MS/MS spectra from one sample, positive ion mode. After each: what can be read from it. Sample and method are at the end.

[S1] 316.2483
81.0700	111	C6H9+
95.0854	158	C7H11+
97.0648	110	C6H9O+
99.0805	137	C6H11O+
109.1013	129	C8H13+
151.1119	114	C10H15O+
166.1228	111	C10H16NO+
263.2004	321	C17H27O2+
281.2112	999	C17H29O3+
282.2148	214
-> Ion formula C17H34NO4+; adduct and structure open. Eluted at 4.9 min.

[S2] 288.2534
70.0655	72	C4H8N+
88.0758	455	C4H10NO+
90.9767	439
106.0864	999	C4H12NO2+
107.0899	42
109.1014	50	C8H13+
169.0860	45
220.9347	145
227.2006	156	C14H27O2+
288.2538	130	C16H34NO3+ precursor
-> Lauryl diethanolamide, CCCCCCCCCCCC(=O)N(CCO)CCO or a close isomer (C16H33NO3, [M+H]+). Class: Fatty Acyls. Eluted at 4.8 min.
Possible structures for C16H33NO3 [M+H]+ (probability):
Lauryl diethanolamide, CCCCCCCCCCCC(=O)N(CCO)CCO 92%
none of these 8%

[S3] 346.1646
64.9779	147
69.0703	85	C5H9+
80.9482	159
90.9767	252
99.0441	115	C5H7O2+
105.0338	89	C7H5O+
109.1015	112	C8H13+
123.0806	101	C8H11O+
149.0599	999	C9H9O2+
163.0758	179	C10H11O2+
-> C19H24NO5+; most likely C19H20O5 as [M+NH4]+. No structure assigned. Eluted at 5.1 min.
Possible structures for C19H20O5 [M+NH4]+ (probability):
3-(2-benzoyloxyethoxy)propyl benzoate, O=C(OCCCOCCOC(=O)c1ccccc1)c1ccccc1 16%
2-(2-benzoyloxypropoxy)ethyl benzoate, CC(COCCOC(=O)c1ccccc1)OC(=O)c1ccccc1 8%
none of these 76%

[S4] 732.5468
57.0704	421	C4H9+
71.0858	338	C5H11+
73.0649	78	C4H9O+
85.1013	291	C6H13+
87.0441	165	C4H7O2+
89.0598	999	C4H9O2+
97.1015	61	C7H13+
117.0910	84	C6H13O2+
133.0862	592	C6H13O3+
177.1124	129	C8H17O4+
-> C36H78NO13+; most likely C36H74O13 as [M+NH4]+. No structure assigned. Class: Organooxygen compounds. Eluted at 5.6 min.
Possible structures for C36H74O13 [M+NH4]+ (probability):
CCCCCCCCCCCCOCCOCCOCCOCCOCCOCCOCCOCCOCCOCCOCCOCCO 46%
none of these 54%

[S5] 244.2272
69.0702	269	C5H9+
83.0856	266	C6H11+
95.0856	474	C7H11+
109.1013	390	C8H13+
121.1014	403	C9H13+
135.1171	333
149.1329	371	C11H17+
151.1483	538	C11H19+
191.1798	999	C14H23+
227.2006	777	C14H27O2+
-> Ion formula C14H30NO2+; adduct and structure open. Eluted at 4.9 min.

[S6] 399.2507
55.0548	343	C4H7+
57.0704	764	C4H9+ from *CCCC
59.0496	97	C3H7O+
83.0857	326	C6H11+
98.9844	155	H4O4P+
101.0962	385	C6H13O+ from *CCOCCCC
143.0107	188	C2H8O5P+
199.0736	999	C6H16O5P+
200.0771	72
299.1620	383	C12H28O6P+ from *OP(=O)(OCCOCCCC)OCCOCCCC
-> [M+H]+ of C18H39O7P: Tri(butoxyethyl)phosphate, CCCCOCCOP(=O)(OCCOCCCC)OCCOCCCC. Class: Organic phosphoric acids and derivatives. Eluted at 5.6 min.
Possible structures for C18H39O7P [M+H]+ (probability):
Tri(butoxyethyl)phosphate, CCCCOCCOP(=O)(OCCOCCCC)OCCOCCCC 96%
none of these 4%

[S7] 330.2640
57.0704	232	C4H9+
76.0397	94	C2H6NO2+
81.0703	95	C6H9+
97.1014	125	C7H13+
109.1016	100	C8H13+
125.0966	118	C8H13O+
127.1121	143	C8H15O+
149.0600	999	C9H9O2+
277.2164	279	C18H29O2+
295.2271	179	C18H31O3+
-> Ion formula C18H36NO4+; adduct and structure open. Eluted at 5.6 min.

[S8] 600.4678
57.0704	364	C4H9+
71.0859	301	C5H11+
73.0651	62	C4H9O+
85.1013	194	C6H13+
87.0442	83	C4H7O2+
89.0598	999	C4H9O2+
117.0912	70	C6H13O2+
133.0862	443	C6H13O3+
177.1126	97	C8H17O4+
-> Neutral formula C30H62O10 ([M+NH4]+); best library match Polidocanol, SMILES C(COCCOCCOCCOCCOCCOCCOCCOCCO)OCCCCCCCCCCCC. Branching and double-bond position are not determined by this spectrum. Belongs to Organic oxygen compounds / Organooxygen compounds. Eluted at 5.8 min.

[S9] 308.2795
57.0704	223	C4H9+
71.0859	332	C5H11+
85.1013	273	C6H13+
89.0597	999
90.9767	299
133.0862	215
151.0967	669	C6H15O4+
196.1335	248
210.1492	264
291.1957	258
-> C16H38NO4+; most likely C16H34O4 as [M+NH4]+. No structure assigned. Class: Organooxygen compounds. Eluted at 5.4 min.
Possible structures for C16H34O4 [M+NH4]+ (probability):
2-[2-(2-decoxyethoxy)ethoxy]ethanol, CCCCCCCCCCOCCOCCOCCO 49%
2-[2-[2-(8-methylnonoxy)ethoxy]ethoxy]ethanol, CC(C)CCCCCCCOCCOCCOCCO 14%
2-[2-[2-(3-methylnonoxy)ethoxy]ethoxy]ethanol, CCCCCCC(C)CCOCCOCCOCCO 6%
2-[2-[2-(7-methylnonoxy)ethoxy]ethoxy]ethanol, CCC(C)CCCCCCOCCOCCOCCO 4%
none of these 27%

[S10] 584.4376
57.0704	538	C4H9+
59.0496	115	C3H7O+
71.0858	532	C5H11+
85.1012	261	C6H13+
87.0441	206	C4H7O2+
89.0597	362	C4H9O2+
91.8889	112
103.0390	999	C4H7O3+
133.0864	216	C6H13O3+
147.0654	114	C6H11O4+
-> C29H62NO10+; most likely C29H58O10 as [M+NH4]+. No structure assigned. Class: Carboxylic acids and derivatives. Eluted at 6.0 min.
Possible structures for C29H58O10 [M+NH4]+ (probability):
CCCCCCCCCCCCCOCCOCCOCCOCCOCCOCCOCCOCC(=O)O 50%
none of these 50%

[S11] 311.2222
57.0704	292	C4H9+
81.0700	299	C6H9+
95.0856	292	C7H11+
137.0964	999	C9H13O+
141.0913	362	C8H13O2+
158.0965	281
266.2116	671
275.2008	255	C18H27O2+
293.2111	830	C18H29O3+
295.2269	477
-> Ion formula C18H31O4+; adduct and structure open. Eluted at 4.9 min.

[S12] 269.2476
69.0702	778	C5H9+
81.0700	268	C6H9+
83.0857	424	C6H11+
95.0856	535	C7H11+
109.1013	999	C8H13+
121.1014	296	C9H13+
123.1170	630	C9H15+
127.1119	295	C8H15O+
137.1329	390	C10H17+
149.1327	298
-> C17H33O2+; most likely C17H32O2 as [M+H]+. No structure assigned. Eluted at 5.7 min.
Possible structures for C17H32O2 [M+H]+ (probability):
CC(O)CC1C(C)(O)CCC2C(C)(C)CCCC21C 16%
none of these 84%

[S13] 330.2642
67.0546	806	C5H7+
69.0702	385	C5H9+
81.0701	999	C6H9+
93.0700	708	C7H9+
95.0856	655	C7H11+
107.0857	416	C8H11+
109.1013	778	C8H13+
121.1014	405	C9H13+
173.1175	512	C9H17O3+
277.2162	646	C18H29O2+
-> C18H36NO4+; most likely C18H32O4 as [M+NH4]+. No structure assigned. Eluted at 4.8 min.

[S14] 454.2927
57.0704	185	C4H9+
62.0605	311	C2H8NO+
71.0859	130	C5H11+
89.0597	129	C4H9O2+
95.0857	88	C7H11+
109.1013	85	C8H13+
155.0105	120	C3H8O5P+
282.2796	140	C18H36NO+
313.2739	999	C19H37O3+
314.2766	257
-> LPE 16:0, C21H44NO7P, [M+H]+; lysophosphatidylethanolamine by its class-specific fragments. Eluted at 5.2 min.

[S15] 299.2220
71.0858	170	C5H11+
95.0856	191	C7H11+
109.1015	145	C8H13+
151.1122	218	C10H15O+
164.9208	133
164.9299	125
186.9125	193
263.2009	364	C17H27O2+
281.2112	999	C17H29O3+
282.2148	207
-> C17H31O4+; most likely C17H30O4 as [M+H]+. No structure assigned. Eluted at 4.9 min.

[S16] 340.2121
57.0704	551	C4H9+
85.0649	526	C5H9O+
179.0703	215	C10H11O3+
221.1174	999	C13H17O3+
259.1697	400	C17H23O2+
287.1641	838	C18H23O3+
288.1674	188
305.1748	687	C18H25O4+
306.1785	176
323.1852	463	C18H27O5+
-> Ion formula C18H30NO5+; adduct and structure open. Eluted at 4.8 min.

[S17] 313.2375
81.0701	269	C6H9+
93.0700	213	C7H9+
95.0856	331	C7H11+
107.0858	246	C8H11+
109.1014	280	C8H13+
125.0964	251	C8H13O+
133.1016	225	C10H13+
165.1276	269	C11H17O+
277.2162	622	C18H29O2+
295.2270	999	C18H31O3+
-> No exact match. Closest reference: FA 18:2;O3 ([M+H-H2O]+ 311.2217), shifted by +2.0157 (+H2). Ion formula C18H33O4+. Treat the relationship as a lead only. Eluted at 4.8 min.

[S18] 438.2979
84.0810	135	C5H10N+
89.0597	161
90.9767	67
155.0105	84	C3H8O5P+
266.2844	999	C18H36N+
267.2874	222
284.2950	430	C18H38NO+
285.2992	72
420.2869	103
438.2982	119	C21H45NO6P+ precursor
-> Tentative: LPE O-16:1 (C21H44NO6P, [M+H]+). (ether lysophosphatidylethanolamine). Eluted at 5.4 min.

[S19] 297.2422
57.0704	332	C4H9+
67.0546	439	C5H7+
81.0700	621	C6H9+
95.0855	598	C7H11+
109.1013	478	C8H13+
123.1170	229	C9H15+
169.1224	999	C10H17O2+
183.1383	566	C11H19O2+
279.2318	329	C18H31O2+
297.2398	205	C18H33O3+ precursor
-> Ion formula C18H33O3+; adduct and structure open. Eluted at 5.8 min.

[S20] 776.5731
57.0704	422	C4H9+
69.0704	48	C5H9+
71.0859	390	C5H11+
73.0651	97	C4H9O+
85.1013	250	C6H13+
87.0442	130	C4H7O2+
89.0598	999	C4H9O2+
117.0912	132	C6H13O2+
133.0862	547	C6H13O3+
177.1122	96	C8H17O4+
-> C38H82NO14+; most likely C38H78O14 as [M+NH4]+. No structure assigned. Class: Organooxygen compounds. Eluted at 5.6 min.
Possible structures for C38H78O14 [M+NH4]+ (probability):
CCCCCCCCCCCCOCCOCCOCCOCCOCCOCCOCCOCCOCCOCCOCCOCCOCCO 47%
none of these 53%

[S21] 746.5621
57.0704	448	C4H9+
69.0702	50	C5H9+
71.0858	513	C5H11+
73.0651	81	C4H9O+
85.1013	307	C6H13+
87.0441	136	C4H7O2+
89.0597	999	C4H9O2+
117.0911	68	C6H13O2+
133.0862	577	C6H13O3+
177.1121	108	C8H17O4+
-> C37H80NO13+; most likely C37H76O13 as [M+NH4]+. No structure assigned. Class: Organooxygen compounds. Eluted at 5.8 min.
Possible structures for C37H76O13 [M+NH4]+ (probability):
CCCCCCCCCCCCCOCCOCCOCCOCCOCCOCCOCCOCCOCCOCCOCCOCCO 30%
CC(C)CCCCCCCCCCOCCOCCOCCOCCOCCOCCOCCOCCOCCOCCOCCOCCO 6%
none of these 64%

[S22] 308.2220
89.0597	270
90.9767	155
109.1013	232	C8H13+
137.0965	209	C9H13O+
151.0965	156
154.1228	999	C9H16NO+
210.1491	285	C12H20NO2+
245.1899	478	C17H25O+
291.1961	190	C18H27O3+
308.2217	182	C18H30NO3+ precursor
-> Ion formula C18H30NO3+; adduct and structure open. Eluted at 5.5 min.

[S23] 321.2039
73.0650	57	C4H9O+
95.0856	60	C7H11+
109.1014	58	C8H13+
154.1228	115
166.1225	69
186.9122	114
199.1697	696	C12H23O2+
254.8995	63
259.1691	142
321.2039	999	C17H30NaO4+ precursor
-> C17H30NaO4+; most likely C17H30O4 as [M+Na]+. No structure assigned. Another ion of the same compound would help confirm this. Eluted at 4.9 min.

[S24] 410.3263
81.0701	134	C6H9+
95.0856	134	C7H11+
107.0857	125	C8H11+
135.1172	135	C10H15+
195.1382	128	C12H19O2+
215.1799	153	C16H23+
339.2673	138	C24H35O+
356.2669	201
357.2791	999	C24H37O2+
358.2822	220
-> Formula C24H40O4, ion [M+NH4]+. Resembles Deoxycholic acid (CC(CCC(=O)O)C1CCC2C3CCC4CC(O)CCC4(C)C3CC(O)C12C) but not peak for peak; possibly an isomer. Could also be ChenoDeoxyCholic acid (CC(CCC(=O)O)C1CCC2C3C(O)CC4CC(O)CCC4(C)C3CCC12C). Belongs to Steroids and steroid derivatives. Eluted at 5.0 min.

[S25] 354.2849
59.0496	168	C3H7O+
87.0442	101	C4H7O2+
103.0754	999	C5H11O2+
-> C17H40NO6+; most likely C17H36O6 as [M+NH4]+. No structure assigned. Class: Organooxygen compounds. Eluted at 5.0 min.
Possible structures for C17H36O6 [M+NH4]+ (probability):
CCCCOCCOCCOCOCCOCCOCCCC 42%
none of these 58%

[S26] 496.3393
60.0812	72	C3H10N+
86.0964	176	C5H12N+
104.1070	999	C5H14NO+
125.0001	71	C2H6O4P+
184.0737	975	C5H15NO4P+
185.0771	72
478.3282	53	C24H49NO6P+
496.3397	73	C24H51NO7P+ precursor
-> Fragments are those of a lysophosphatidylcholine. Mass fits LPC 16:0, C24H50NO7P, as [M+H]+. Branching and the place of the chain on the backbone are not determined. Eluted at 5.3 min.

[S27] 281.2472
55.0547	381	C4H7+
57.0704	509	C4H9+
69.0702	867	C5H9+
71.0858	396	C5H11+
81.0700	611	C6H9+
83.0857	999	C6H11+
95.0855	634	C7H11+
97.1012	542	C7H13+
109.1014	373	C8H13+
133.1012	399	C10H13+
-> Ion formula C18H33O2+; adduct and structure open. Class: Fatty Acyls. Eluted at 5.0 min.

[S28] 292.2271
79.0543	92	C6H7+
89.0598	132
93.0699	99	C7H9+
123.0807	103	C8H11O+
138.1281	88	C9H16N+
154.1229	504	C9H16NO+
166.1228	999	C10H16NO+
167.1260	91
275.2005	99	C18H27O2+
292.2270	922	C18H30NO2+ precursor
-> Ion formula C18H30NO2+; adduct and structure open. Eluted at 5.4 min.

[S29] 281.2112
69.0702	518	C5H9+
71.0858	536	C5H11+
83.0857	399	C6H11+
95.0856	304	C7H11+
99.0806	284	C6H11O+
137.0965	317	C9H13O+
151.1120	335	C10H15O+
240.2686	280
263.2007	693	C17H27O2+
281.2111	999	C17H29O3+ precursor
-> Ion formula C17H29O3+; adduct and structure open. Eluted at 4.9 min.

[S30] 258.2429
57.0704	150	C4H9+
62.0605	91	C2H8NO+
71.0858	68	C5H11+
72.0447	87	C3H6NO+
80.9480	75
212.2377	68	C14H30N+
230.2478	825	C14H32NO+
231.2505	77
240.2322	379	C15H30NO+
258.2428	999	C15H32NO2+ precursor
-> C15H32NO2+; most likely C15H31NO2 as [M+H]+. No structure assigned. Eluted at 5.4 min.
Possible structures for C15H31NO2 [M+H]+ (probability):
CCCCCCCCCCCCN(C=O)CCO (in silico) 20%
none of these 80%
